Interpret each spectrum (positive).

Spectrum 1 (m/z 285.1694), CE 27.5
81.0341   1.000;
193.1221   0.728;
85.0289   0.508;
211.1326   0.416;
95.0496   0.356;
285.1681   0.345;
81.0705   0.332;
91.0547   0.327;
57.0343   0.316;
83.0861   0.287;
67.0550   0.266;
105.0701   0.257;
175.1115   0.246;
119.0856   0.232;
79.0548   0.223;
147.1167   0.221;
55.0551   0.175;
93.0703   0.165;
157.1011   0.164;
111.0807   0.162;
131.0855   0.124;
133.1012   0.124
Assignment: Ion C15H25O5+, likely [M+H]+ of C15H24O5; structure open. Class: Fatty Acyls.
Candidates for C15H24O5 [M+H]+, with the chance of each: O=C(CCCCCCCc1ccco1)OCC(O)CO (in silico) (0.11); CCC=CCC1C(=O)CCC1CC(=O)OCC(O)CO (0.10); other (0.79)
Peak assignments: 285.1681 = precursor; 211.1326 = C12H19O3+ (loss of C3H6O2); 193.1221 = C12H17O2+ (loss of C3H8O3); 175.1115 = C12H15O+; 157.1011 = C12H13+; 147.1167 = C11H15+; 133.1012 = C10H13+; 131.0855 = C10H11+; 119.0856 = C9H11+; 111.0807 = C7H11O+; 105.0701 = C8H9+; 95.0496 = C6H7O+; 93.0703 = C7H9+; 91.0547 = C7H7+; 85.0289 = C4H5O2+; 83.0861 = C6H11+; 81.0705 = C6H9+; 81.0341 = C5H5O+; 79.0548 = C6H7+; 67.0550 = C5H7+; 57.0343 = C3H5O+; 55.0551 = C4H7+

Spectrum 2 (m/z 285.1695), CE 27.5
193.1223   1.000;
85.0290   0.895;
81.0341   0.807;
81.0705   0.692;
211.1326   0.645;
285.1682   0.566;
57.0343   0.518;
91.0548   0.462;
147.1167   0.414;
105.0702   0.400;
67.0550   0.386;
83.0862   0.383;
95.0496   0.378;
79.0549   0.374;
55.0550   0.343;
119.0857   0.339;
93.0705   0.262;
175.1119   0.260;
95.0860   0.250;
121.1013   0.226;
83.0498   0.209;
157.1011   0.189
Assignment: Unassigned.

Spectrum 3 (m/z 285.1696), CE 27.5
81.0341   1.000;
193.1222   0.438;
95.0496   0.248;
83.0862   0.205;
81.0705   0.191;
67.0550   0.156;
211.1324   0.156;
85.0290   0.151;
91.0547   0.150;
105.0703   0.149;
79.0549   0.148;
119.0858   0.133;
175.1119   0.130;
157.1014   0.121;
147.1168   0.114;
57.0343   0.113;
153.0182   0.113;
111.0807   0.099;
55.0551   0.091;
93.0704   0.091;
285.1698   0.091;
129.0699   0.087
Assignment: Ion C15H25O5+, likely [M+H]+ of C15H24O5; structure open.
Candidates for C15H24O5 [M+H]+, with the chance of each: O=C(CCCCCCCc1ccco1)OCC(O)CO (in silico) (0.11); CCC=CCC1C(=O)CCC1CC(=O)OCC(O)CO (0.10); other (0.79)
Peak assignments: 285.1698 = precursor; 211.1324 = C12H19O3+ (loss of C3H6O2); 193.1222 = C12H17O2+ (loss of C3H8O3); 175.1119 = C12H15O+; 157.1014 = C12H13+; 153.0182 = C7H5O4+; 147.1168 = C11H15+; 129.0699 = C10H9+; 119.0858 = C9H11+; 111.0807 = C7H11O+; 105.0703 = C8H9+; 95.0496 = C6H7O+; 93.0704 = C7H9+; 91.0547 = C7H7+; 85.0290 = C4H5O2+; 83.0862 = C6H11+; 81.0705 = C6H9+; 81.0341 = C5H5O+; 79.0549 = C6H7+; 67.0550 = C5H7+; 57.0343 = C3H5O+; 55.0551 = C4H7+

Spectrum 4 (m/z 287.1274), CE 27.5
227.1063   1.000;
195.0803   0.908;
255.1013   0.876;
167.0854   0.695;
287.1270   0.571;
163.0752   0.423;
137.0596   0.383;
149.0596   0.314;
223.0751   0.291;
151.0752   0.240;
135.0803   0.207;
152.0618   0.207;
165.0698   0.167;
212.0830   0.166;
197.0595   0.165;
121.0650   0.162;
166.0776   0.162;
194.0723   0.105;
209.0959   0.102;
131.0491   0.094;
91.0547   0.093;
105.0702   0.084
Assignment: Ion formula C17H19O4+; adduct and structure open.
Peak assignments: 287.1270 = precursor; 255.1013 = C16H15O3+ (loss of CH4O); 227.1063 = C15H15O2+ (loss of C2H4O2); 223.0751 = C15H11O2+ (loss of C2H8O2); 212.0830 = C14H12O2+•; 209.0959 = C15H13O+ (loss of C2H6O3); 197.0595 = C13H9O2+ (loss of C4H10O2); 195.0803 = C14H11O+ (loss of C3H8O3); 194.0723 = C14H10O+•; 167.0854 = C13H11+; 166.0776 = C13H10+•; 165.0698 = C13H9+; 163.0752 = C10H11O2+; 152.0618 = C12H8+•; 151.0752 = C9H11O2+; 149.0596 = C9H9O2+; 137.0596 = C8H9O2+; 135.0803 = C9H11O+; 131.0491 = C9H7O+; 121.0650 = C8H9O+; 105.0702 = C8H9+; 91.0547 = C7H7+

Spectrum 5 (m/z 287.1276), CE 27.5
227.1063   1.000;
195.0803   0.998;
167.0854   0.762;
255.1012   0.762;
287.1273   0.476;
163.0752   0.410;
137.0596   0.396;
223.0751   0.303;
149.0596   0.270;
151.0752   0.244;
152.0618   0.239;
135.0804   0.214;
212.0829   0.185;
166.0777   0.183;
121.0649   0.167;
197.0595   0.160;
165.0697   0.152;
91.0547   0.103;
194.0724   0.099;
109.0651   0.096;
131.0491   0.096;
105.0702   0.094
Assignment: Ion formula C17H19O4+; adduct and structure open.
Peak assignments: 287.1273 = precursor; 255.1012 = C16H15O3+ (loss of CH4O); 227.1063 = C15H15O2+ (loss of C2H4O2); 223.0751 = C15H11O2+ (loss of C2H8O2); 212.0829 = C14H12O2+•; 197.0595 = C13H9O2+ (loss of C4H10O2); 195.0803 = C14H11O+ (loss of C3H8O3); 167.0854 = C13H11+; 166.0777 = C13H10+•; 165.0697 = C13H9+; 163.0752 = C10H11O2+; 152.0618 = C12H8+•; 151.0752 = C9H11O2+; 149.0596 = C9H9O2+; 137.0596 = C8H9O2+; 135.0804 = C9H11O+; 131.0491 = C9H7O+; 121.0649 = C8H9O+; 109.0651 = C7H9O+; 105.0702 = C8H9+; 91.0547 = C7H7+

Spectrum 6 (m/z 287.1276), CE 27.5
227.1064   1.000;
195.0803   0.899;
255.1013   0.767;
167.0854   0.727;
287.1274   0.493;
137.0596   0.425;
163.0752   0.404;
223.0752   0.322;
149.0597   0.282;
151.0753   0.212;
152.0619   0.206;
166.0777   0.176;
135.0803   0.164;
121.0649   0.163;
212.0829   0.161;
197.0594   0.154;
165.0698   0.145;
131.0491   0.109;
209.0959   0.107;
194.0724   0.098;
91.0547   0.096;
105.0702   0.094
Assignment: Ion formula C17H19O4+; adduct and structure open.
Peak assignments: 287.1274 = precursor; 255.1013 = C16H15O3+ (loss of CH4O); 227.1064 = C15H15O2+ (loss of C2H4O2); 223.0752 = C15H11O2+ (loss of C2H8O2); 212.0829 = C14H12O2+•; 209.0959 = C15H13O+ (loss of C2H6O3); 197.0594 = C13H9O2+ (loss of C4H10O2); 195.0803 = C14H11O+ (loss of C3H8O3); 167.0854 = C13H11+; 166.0777 = C13H10+•; 165.0698 = C13H9+; 163.0752 = C10H11O2+; 152.0619 = C12H8+•; 151.0753 = C9H11O2+; 149.0597 = C9H9O2+; 137.0596 = C8H9O2+; 135.0803 = C9H11O+; 131.0491 = C9H7O+; 121.0649 = C8H9O+; 105.0702 = C8H9+; 91.0547 = C7H7+

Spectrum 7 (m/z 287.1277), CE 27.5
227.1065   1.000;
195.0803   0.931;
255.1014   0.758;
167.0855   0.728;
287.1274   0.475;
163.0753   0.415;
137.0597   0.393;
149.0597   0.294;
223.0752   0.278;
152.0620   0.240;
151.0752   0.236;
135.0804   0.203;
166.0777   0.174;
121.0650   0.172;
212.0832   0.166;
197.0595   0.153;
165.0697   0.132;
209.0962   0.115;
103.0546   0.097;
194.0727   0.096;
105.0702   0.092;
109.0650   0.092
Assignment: Ion formula C17H19O4+; adduct and structure open.
Peak assignments: 287.1274 = precursor; 255.1014 = C16H15O3+ (loss of CH4O); 227.1065 = C15H15O2+ (loss of C2H4O2); 223.0752 = C15H11O2+ (loss of C2H8O2); 212.0832 = C14H12O2+•; 209.0962 = C15H13O+ (loss of C2H6O3); 197.0595 = C13H9O2+ (loss of C4H10O2); 195.0803 = C14H11O+ (loss of C3H8O3); 167.0855 = C13H11+; 166.0777 = C13H10+•; 165.0697 = C13H9+; 163.0753 = C10H11O2+; 152.0620 = C12H8+•; 151.0752 = C9H11O2+; 149.0597 = C9H9O2+; 137.0597 = C8H9O2+; 135.0804 = C9H11O+; 121.0650 = C8H9O+; 109.0650 = C7H9O+; 105.0702 = C8H9+; 103.0546 = C8H7+

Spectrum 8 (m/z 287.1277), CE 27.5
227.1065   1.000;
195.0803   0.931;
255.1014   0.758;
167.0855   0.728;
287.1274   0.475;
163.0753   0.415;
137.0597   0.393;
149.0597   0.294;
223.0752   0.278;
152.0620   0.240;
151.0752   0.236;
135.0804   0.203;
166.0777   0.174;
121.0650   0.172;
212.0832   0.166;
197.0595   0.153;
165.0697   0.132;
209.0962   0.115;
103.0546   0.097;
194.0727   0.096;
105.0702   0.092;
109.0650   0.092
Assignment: Ion formula C17H19O4+; adduct and structure open. Class: Stilbenes.
Peak assignments: 287.1274 = precursor; 255.1014 = C16H15O3+ (loss of CH4O); 227.1065 = C15H15O2+ (loss of C2H4O2); 223.0752 = C15H11O2+ (loss of C2H8O2); 212.0832 = C14H12O2+•; 209.0962 = C15H13O+ (loss of C2H6O3); 197.0595 = C13H9O2+ (loss of C4H10O2); 195.0803 = C14H11O+ (loss of C3H8O3); 167.0855 = C13H11+; 166.0777 = C13H10+•; 165.0697 = C13H9+; 163.0753 = C10H11O2+; 152.0620 = C12H8+•; 151.0752 = C9H11O2+; 149.0597 = C9H9O2+; 137.0597 = C8H9O2+; 135.0804 = C9H11O+; 121.0650 = C8H9O+; 109.0650 = C7H9O+; 105.0702 = C8H9+; 103.0546 = C8H7+

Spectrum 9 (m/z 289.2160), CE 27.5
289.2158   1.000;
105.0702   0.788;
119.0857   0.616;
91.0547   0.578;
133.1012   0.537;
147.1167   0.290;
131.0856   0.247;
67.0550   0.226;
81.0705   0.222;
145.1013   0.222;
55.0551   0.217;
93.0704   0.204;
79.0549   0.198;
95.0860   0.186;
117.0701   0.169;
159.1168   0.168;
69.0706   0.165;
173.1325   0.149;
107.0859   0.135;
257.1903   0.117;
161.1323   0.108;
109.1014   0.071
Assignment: Ion formula C19H29O2+; adduct and structure open.
Peak assignments: 289.2158 = precursor; 257.1903 = C18H25O+ (loss of CH4O); 173.1325 = C13H17+; 161.1323 = C12H17+; 159.1168 = C12H15+; 147.1167 = C11H15+; 145.1013 = C11H13+; 133.1012 = C10H13+; 131.0856 = C10H11+; 119.0857 = C9H11+; 117.0701 = C9H9+; 109.1014 = C8H13+; 107.0859 = C8H11+; 105.0702 = C8H9+; 95.0860 = C7H11+; 93.0704 = C7H9+; 91.0547 = C7H7+; 81.0705 = C6H9+; 79.0549 = C6H7+; 69.0706 = C5H9+; 67.0550 = C5H7+; 55.0551 = C4H7+

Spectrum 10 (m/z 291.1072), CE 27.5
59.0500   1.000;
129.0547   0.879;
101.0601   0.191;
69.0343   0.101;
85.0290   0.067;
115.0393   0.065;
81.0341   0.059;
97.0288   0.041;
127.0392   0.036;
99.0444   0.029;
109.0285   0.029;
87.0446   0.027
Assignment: Ion formula C12H19O8+; adduct and structure open.
Peak assignments: 129.0547 = C6H9O3+; 115.0393 = C5H7O3+; 101.0601 = C5H9O2+; 97.0288 = C5H5O2+; 85.0290 = C4H5O2+; 81.0341 = C5H5O+; 69.0343 = C4H5O+; 59.0500 = C3H7O+

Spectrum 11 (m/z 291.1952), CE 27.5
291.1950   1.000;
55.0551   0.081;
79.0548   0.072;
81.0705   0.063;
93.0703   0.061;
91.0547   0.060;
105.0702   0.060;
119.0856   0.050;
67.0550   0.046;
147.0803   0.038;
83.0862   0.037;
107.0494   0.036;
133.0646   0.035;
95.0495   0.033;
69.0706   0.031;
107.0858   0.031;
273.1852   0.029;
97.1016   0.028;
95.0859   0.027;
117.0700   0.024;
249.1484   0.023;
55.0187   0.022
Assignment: Ion formula C18H27O3+; adduct and structure open.
Peak assignments: 291.1950 = precursor; 273.1852 = C18H25O2+ (loss of H2O); 249.1484 = C15H21O3+ (loss of C3H6); 147.0803 = C10H11O+; 133.0646 = C9H9O+; 119.0856 = C9H11+; 117.0700 = C9H9+; 107.0858 = C8H11+; 107.0494 = C7H7O+; 105.0702 = C8H9+; 97.1016 = C7H13+; 95.0859 = C7H11+; 95.0495 = C6H7O+; 93.0703 = C7H9+; 91.0547 = C7H7+; 83.0862 = C6H11+; 81.0705 = C6H9+; 79.0548 = C6H7+; 69.0706 = C5H9+; 67.0550 = C5H7+; 55.0551 = C4H7+; 55.0187 = C3H3O+

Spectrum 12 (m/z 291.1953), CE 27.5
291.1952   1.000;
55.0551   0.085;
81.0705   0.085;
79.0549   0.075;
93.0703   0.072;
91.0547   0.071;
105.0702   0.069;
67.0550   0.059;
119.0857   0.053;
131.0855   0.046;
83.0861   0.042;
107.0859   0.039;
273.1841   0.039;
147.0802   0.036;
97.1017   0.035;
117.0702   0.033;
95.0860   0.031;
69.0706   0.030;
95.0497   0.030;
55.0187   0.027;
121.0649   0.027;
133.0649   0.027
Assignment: Ion formula C18H27O3+; adduct and structure open.
Peak assignments: 291.1952 = precursor; 273.1841 = C18H25O2+ (loss of H2O); 147.0802 = C10H11O+; 133.0649 = C9H9O+; 131.0855 = C10H11+; 121.0649 = C8H9O+; 119.0857 = C9H11+; 117.0702 = C9H9+; 107.0859 = C8H11+; 105.0702 = C8H9+; 97.1017 = C7H13+; 95.0860 = C7H11+; 95.0497 = C6H7O+; 93.0703 = C7H9+; 91.0547 = C7H7+; 83.0861 = C6H11+; 81.0705 = C6H9+; 79.0549 = C6H7+; 69.0706 = C5H9+; 67.0550 = C5H7+; 55.0551 = C4H7+; 55.0187 = C3H3O+

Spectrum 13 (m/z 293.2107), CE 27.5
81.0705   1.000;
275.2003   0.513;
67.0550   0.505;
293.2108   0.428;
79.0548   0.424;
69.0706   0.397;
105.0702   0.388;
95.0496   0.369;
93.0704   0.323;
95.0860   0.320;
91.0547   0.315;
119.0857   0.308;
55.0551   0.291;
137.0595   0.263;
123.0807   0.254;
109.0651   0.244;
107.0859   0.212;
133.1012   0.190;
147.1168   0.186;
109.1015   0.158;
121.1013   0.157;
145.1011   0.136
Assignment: Ion formula C18H29O3+; adduct and structure open. Class: Fatty Acyls.
Peak assignments: 293.2108 = precursor; 275.2003 = C18H27O2+ (loss of H2O); 147.1168 = C11H15+; 145.1011 = C11H13+; 137.0595 = C8H9O2+; 133.1012 = C10H13+; 123.0807 = C8H11O+; 121.1013 = C9H13+; 119.0857 = C9H11+; 109.1015 = C8H13+; 109.0651 = C7H9O+; 107.0859 = C8H11+; 105.0702 = C8H9+; 95.0860 = C7H11+; 95.0496 = C6H7O+; 93.0704 = C7H9+; 91.0547 = C7H7+; 81.0705 = C6H9+; 79.0548 = C6H7+; 69.0706 = C5H9+; 67.0550 = C5H7+; 55.0551 = C4H7+

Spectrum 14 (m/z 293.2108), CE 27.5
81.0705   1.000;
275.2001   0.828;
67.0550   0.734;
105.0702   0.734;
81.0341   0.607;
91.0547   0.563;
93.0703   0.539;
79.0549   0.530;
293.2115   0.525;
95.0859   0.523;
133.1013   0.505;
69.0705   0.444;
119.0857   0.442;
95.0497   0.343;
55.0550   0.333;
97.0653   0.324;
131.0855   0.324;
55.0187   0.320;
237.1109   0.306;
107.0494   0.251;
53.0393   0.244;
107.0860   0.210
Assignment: Ion formula C18H29O3+; adduct and structure open. Class: Fatty Acyls.
Peak assignments: 293.2115 = precursor; 275.2001 = C18H27O2+ (loss of H2O); 133.1013 = C10H13+; 131.0855 = C10H11+; 119.0857 = C9H11+; 107.0860 = C8H11+; 107.0494 = C7H7O+; 105.0702 = C8H9+; 97.0653 = C6H9O+; 95.0859 = C7H11+; 95.0497 = C6H7O+; 93.0703 = C7H9+; 91.0547 = C7H7+; 81.0705 = C6H9+; 81.0341 = C5H5O+; 79.0549 = C6H7+; 69.0705 = C5H9+; 67.0550 = C5H7+; 55.0550 = C4H7+; 55.0187 = C3H3O+; 53.0393 = C4H5+

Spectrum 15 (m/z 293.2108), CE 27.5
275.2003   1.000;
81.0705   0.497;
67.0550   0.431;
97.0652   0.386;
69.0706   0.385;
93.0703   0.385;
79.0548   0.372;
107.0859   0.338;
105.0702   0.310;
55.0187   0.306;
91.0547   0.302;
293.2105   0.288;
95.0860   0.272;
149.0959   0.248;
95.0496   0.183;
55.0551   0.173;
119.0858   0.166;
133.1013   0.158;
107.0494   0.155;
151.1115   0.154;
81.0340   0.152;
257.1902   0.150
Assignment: Ion formula C18H29O3+; adduct and structure open. Class: Fatty Acyls.
Peak assignments: 293.2105 = precursor; 275.2003 = C18H27O2+ (loss of H2O); 257.1902 = C18H25O+ (loss of 2 H2O); 151.1115 = C10H15O+; 149.0959 = C10H13O+; 133.1013 = C10H13+; 119.0858 = C9H11+; 107.0859 = C8H11+; 107.0494 = C7H7O+; 105.0702 = C8H9+; 97.0652 = C6H9O+; 95.0860 = C7H11+; 95.0496 = C6H7O+; 93.0703 = C7H9+; 91.0547 = C7H7+; 81.0705 = C6H9+; 81.0340 = C5H5O+; 79.0548 = C6H7+; 69.0706 = C5H9+; 67.0550 = C5H7+; 55.0551 = C4H7+; 55.0187 = C3H3O+

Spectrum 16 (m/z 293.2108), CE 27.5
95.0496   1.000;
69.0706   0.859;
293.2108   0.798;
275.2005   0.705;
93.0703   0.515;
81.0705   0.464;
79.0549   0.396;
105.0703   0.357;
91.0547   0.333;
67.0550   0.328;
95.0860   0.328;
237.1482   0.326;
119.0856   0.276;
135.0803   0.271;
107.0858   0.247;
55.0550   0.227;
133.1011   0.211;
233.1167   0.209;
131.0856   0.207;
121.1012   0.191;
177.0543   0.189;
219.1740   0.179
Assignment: Ion formula C18H29O3+; adduct and structure open.
Peak assignments: 293.2108 = precursor; 275.2005 = C18H27O2+ (loss of H2O); 237.1482 = C14H21O3+ (loss of C4H8); 219.1740 = C15H23O+ (loss of C3H6O2); 135.0803 = C9H11O+; 133.1011 = C10H13+; 131.0856 = C10H11+; 121.1012 = C9H13+; 119.0856 = C9H11+; 107.0858 = C8H11+; 105.0703 = C8H9+; 95.0860 = C7H11+; 95.0496 = C6H7O+; 93.0703 = C7H9+; 91.0547 = C7H7+; 81.0705 = C6H9+; 79.0549 = C6H7+; 69.0706 = C5H9+; 67.0550 = C5H7+; 55.0550 = C4H7+

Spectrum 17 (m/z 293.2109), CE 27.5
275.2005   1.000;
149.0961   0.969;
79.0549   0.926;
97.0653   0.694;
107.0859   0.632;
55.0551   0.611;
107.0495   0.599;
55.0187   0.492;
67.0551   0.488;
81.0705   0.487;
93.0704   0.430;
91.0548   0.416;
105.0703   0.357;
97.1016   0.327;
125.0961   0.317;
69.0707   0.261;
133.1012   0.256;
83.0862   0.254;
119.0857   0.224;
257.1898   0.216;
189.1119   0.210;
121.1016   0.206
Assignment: Ion formula C18H29O3+; adduct and structure open.
Peak assignments: 275.2005 = C18H27O2+ (loss of H2O); 257.1898 = C18H25O+ (loss of 2 H2O); 149.0961 = C10H13O+; 133.1012 = C10H13+; 125.0961 = C8H13O+; 121.1016 = C9H13+; 119.0857 = C9H11+; 107.0859 = C8H11+; 107.0495 = C7H7O+; 105.0703 = C8H9+; 97.1016 = C7H13+; 97.0653 = C6H9O+; 93.0704 = C7H9+; 91.0548 = C7H7+; 83.0862 = C6H11+; 81.0705 = C6H9+; 79.0549 = C6H7+; 69.0707 = C5H9+; 67.0551 = C5H7+; 55.0551 = C4H7+; 55.0187 = C3H3O+

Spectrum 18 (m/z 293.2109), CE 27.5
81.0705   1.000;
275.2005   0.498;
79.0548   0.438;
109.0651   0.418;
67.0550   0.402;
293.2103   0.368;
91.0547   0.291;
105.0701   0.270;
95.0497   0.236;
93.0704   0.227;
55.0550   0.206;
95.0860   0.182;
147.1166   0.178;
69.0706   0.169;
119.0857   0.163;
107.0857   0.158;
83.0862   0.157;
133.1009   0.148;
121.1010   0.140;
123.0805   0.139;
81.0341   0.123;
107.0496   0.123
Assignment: Ion formula C18H29O3+; adduct and structure open.
Peak assignments: 293.2103 = precursor; 275.2005 = C18H27O2+ (loss of H2O); 147.1166 = C11H15+; 133.1009 = C10H13+; 123.0805 = C8H11O+; 121.1010 = C9H13+; 119.0857 = C9H11+; 109.0651 = C7H9O+; 107.0857 = C8H11+; 107.0496 = C7H7O+; 105.0701 = C8H9+; 95.0860 = C7H11+; 95.0497 = C6H7O+; 93.0704 = C7H9+; 91.0547 = C7H7+; 83.0862 = C6H11+; 81.0705 = C6H9+; 81.0341 = C5H5O+; 79.0548 = C6H7+; 69.0706 = C5H9+; 67.0550 = C5H7+; 55.0550 = C4H7+

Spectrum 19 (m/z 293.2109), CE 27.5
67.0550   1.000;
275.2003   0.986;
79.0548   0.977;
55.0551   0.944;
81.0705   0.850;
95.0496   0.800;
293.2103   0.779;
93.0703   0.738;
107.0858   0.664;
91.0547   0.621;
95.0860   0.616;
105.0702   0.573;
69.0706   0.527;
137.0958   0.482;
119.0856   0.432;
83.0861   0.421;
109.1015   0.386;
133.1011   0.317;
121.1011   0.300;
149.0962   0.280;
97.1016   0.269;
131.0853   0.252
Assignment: Ion formula C18H29O3+; adduct and structure open.
Peak assignments: 293.2103 = precursor; 275.2003 = C18H27O2+ (loss of H2O); 149.0962 = C10H13O+; 137.0958 = C9H13O+; 133.1011 = C10H13+; 131.0853 = C10H11+; 121.1011 = C9H13+; 119.0856 = C9H11+; 109.1015 = C8H13+; 107.0858 = C8H11+; 105.0702 = C8H9+; 97.1016 = C7H13+; 95.0860 = C7H11+; 95.0496 = C6H7O+; 93.0703 = C7H9+; 91.0547 = C7H7+; 83.0861 = C6H11+; 81.0705 = C6H9+; 79.0548 = C6H7+; 69.0706 = C5H9+; 67.0550 = C5H7+; 55.0551 = C4H7+

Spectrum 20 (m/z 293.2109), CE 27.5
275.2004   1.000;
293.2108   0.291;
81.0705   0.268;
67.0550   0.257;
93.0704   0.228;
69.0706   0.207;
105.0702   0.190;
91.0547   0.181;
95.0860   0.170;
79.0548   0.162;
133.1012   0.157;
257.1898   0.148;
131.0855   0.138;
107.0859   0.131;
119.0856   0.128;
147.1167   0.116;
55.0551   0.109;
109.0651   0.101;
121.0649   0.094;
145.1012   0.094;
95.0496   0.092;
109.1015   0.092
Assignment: Ion C18H29O3+, likely [M+H]+ of C18H28O3; structure open.
Peak assignments: 293.2108 = precursor; 275.2004 = C18H27O2+ (loss of H2O); 257.1898 = C18H25O+ (loss of 2 H2O); 147.1167 = C11H15+; 145.1012 = C11H13+; 133.1012 = C10H13+; 131.0855 = C10H11+; 121.0649 = C8H9O+; 119.0856 = C9H11+; 109.1015 = C8H13+; 109.0651 = C7H9O+; 107.0859 = C8H11+; 105.0702 = C8H9+; 95.0860 = C7H11+; 95.0496 = C6H7O+; 93.0704 = C7H9+; 91.0547 = C7H7+; 81.0705 = C6H9+; 79.0548 = C6H7+; 69.0706 = C5H9+; 67.0550 = C5H7+; 55.0551 = C4H7+

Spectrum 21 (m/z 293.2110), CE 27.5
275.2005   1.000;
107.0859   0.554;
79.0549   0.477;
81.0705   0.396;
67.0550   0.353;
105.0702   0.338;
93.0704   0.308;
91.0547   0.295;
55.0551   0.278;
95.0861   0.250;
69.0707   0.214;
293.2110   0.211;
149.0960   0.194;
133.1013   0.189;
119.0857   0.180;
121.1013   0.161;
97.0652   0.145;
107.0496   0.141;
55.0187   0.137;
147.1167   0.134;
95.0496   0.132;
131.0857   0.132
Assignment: Ion formula C18H29O3+; adduct and structure open.
Peak assignments: 293.2110 = precursor; 275.2005 = C18H27O2+ (loss of H2O); 149.0960 = C10H13O+; 147.1167 = C11H15+; 133.1013 = C10H13+; 131.0857 = C10H11+; 121.1013 = C9H13+; 119.0857 = C9H11+; 107.0859 = C8H11+; 107.0496 = C7H7O+; 105.0702 = C8H9+; 97.0652 = C6H9O+; 95.0861 = C7H11+; 95.0496 = C6H7O+; 93.0704 = C7H9+; 91.0547 = C7H7+; 81.0705 = C6H9+; 79.0549 = C6H7+; 69.0707 = C5H9+; 67.0550 = C5H7+; 55.0551 = C4H7+; 55.0187 = C3H3O+

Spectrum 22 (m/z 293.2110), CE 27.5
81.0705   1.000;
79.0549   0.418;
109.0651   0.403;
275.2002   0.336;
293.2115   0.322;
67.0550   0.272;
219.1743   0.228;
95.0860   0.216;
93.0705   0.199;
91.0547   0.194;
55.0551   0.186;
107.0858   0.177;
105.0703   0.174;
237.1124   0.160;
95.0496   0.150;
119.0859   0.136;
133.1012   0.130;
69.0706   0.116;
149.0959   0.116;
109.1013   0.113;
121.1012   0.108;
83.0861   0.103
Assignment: Ion formula C18H29O3+; adduct and structure open.
Peak assignments: 293.2115 = precursor; 275.2002 = C18H27O2+ (loss of H2O); 219.1743 = C15H23O+ (loss of C3H6O2); 149.0959 = C10H13O+; 133.1012 = C10H13+; 121.1012 = C9H13+; 119.0859 = C9H11+; 109.1013 = C8H13+; 109.0651 = C7H9O+; 107.0858 = C8H11+; 105.0703 = C8H9+; 95.0860 = C7H11+; 95.0496 = C6H7O+; 93.0705 = C7H9+; 91.0547 = C7H7+; 83.0861 = C6H11+; 81.0705 = C6H9+; 79.0549 = C6H7+; 69.0706 = C5H9+; 67.0550 = C5H7+; 55.0551 = C4H7+

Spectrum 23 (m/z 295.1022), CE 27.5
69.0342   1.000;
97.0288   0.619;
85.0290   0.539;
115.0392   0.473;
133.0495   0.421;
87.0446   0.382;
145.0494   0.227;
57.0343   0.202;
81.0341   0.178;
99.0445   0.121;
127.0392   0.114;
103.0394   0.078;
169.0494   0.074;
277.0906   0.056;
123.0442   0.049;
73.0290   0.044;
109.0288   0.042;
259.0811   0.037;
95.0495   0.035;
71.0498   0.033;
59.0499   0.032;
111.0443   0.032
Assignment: Ion formula C11H19O9+; adduct and structure open.
Peak assignments: 169.0494 = C8H9O4+; 145.0494 = C6H9O4+; 133.0495 = C5H9O4+; 127.0392 = C6H7O3+; 123.0442 = C7H7O2+; 115.0392 = C5H7O3+; 109.0288 = C6H5O2+; 103.0394 = C4H7O3+; 99.0445 = C5H7O2+; 97.0288 = C5H5O2+; 87.0446 = C4H7O2+; 85.0290 = C4H5O2+; 81.0341 = C5H5O+; 73.0290 = C3H5O2+; 69.0342 = C4H5O+; 57.0343 = C3H5O+

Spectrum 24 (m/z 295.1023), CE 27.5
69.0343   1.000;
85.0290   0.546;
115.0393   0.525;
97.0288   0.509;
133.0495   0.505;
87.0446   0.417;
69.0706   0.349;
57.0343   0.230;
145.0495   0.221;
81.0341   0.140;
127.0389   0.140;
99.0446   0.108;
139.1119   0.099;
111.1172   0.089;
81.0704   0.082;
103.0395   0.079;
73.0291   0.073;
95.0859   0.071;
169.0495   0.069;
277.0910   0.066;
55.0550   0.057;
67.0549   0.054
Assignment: Ion formula C11H19O9+; adduct and structure open.
Peak assignments: 277.0910 = C11H17O8+ (loss of H2O); 169.0495 = C8H9O4+; 145.0495 = C6H9O4+; 139.1119 = C9H15O+; 133.0495 = C5H9O4+; 127.0389 = C6H7O3+; 115.0393 = C5H7O3+; 111.1172 = C8H15+; 103.0395 = C4H7O3+; 99.0446 = C5H7O2+; 97.0288 = C5H5O2+; 95.0859 = C7H11+; 87.0446 = C4H7O2+; 85.0290 = C4H5O2+; 81.0704 = C6H9+; 81.0341 = C5H5O+; 73.0291 = C3H5O2+; 69.0706 = C5H9+; 69.0343 = C4H5O+; 67.0549 = C5H7+; 57.0343 = C3H5O+; 55.0550 = C4H7+

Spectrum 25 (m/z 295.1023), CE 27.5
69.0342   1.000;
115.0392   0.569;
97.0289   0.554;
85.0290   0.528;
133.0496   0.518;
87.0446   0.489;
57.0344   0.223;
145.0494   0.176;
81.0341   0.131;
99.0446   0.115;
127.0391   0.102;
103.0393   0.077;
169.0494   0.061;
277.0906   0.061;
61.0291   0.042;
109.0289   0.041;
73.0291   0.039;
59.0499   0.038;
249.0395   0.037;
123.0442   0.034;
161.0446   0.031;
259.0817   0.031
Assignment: Ion formula C11H19O9+; adduct and structure open.
Peak assignments: 169.0494 = C8H9O4+; 145.0494 = C6H9O4+; 133.0496 = C5H9O4+; 127.0391 = C6H7O3+; 115.0392 = C5H7O3+; 109.0289 = C6H5O2+; 103.0393 = C4H7O3+; 99.0446 = C5H7O2+; 97.0289 = C5H5O2+; 87.0446 = C4H7O2+; 85.0290 = C4H5O2+; 81.0341 = C5H5O+; 69.0342 = C4H5O+; 61.0291 = C2H5O2+; 57.0344 = C3H5O+

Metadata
Organism listed for the study: Stachyurus yunnanensis
Instrument: Q Exactive
Title: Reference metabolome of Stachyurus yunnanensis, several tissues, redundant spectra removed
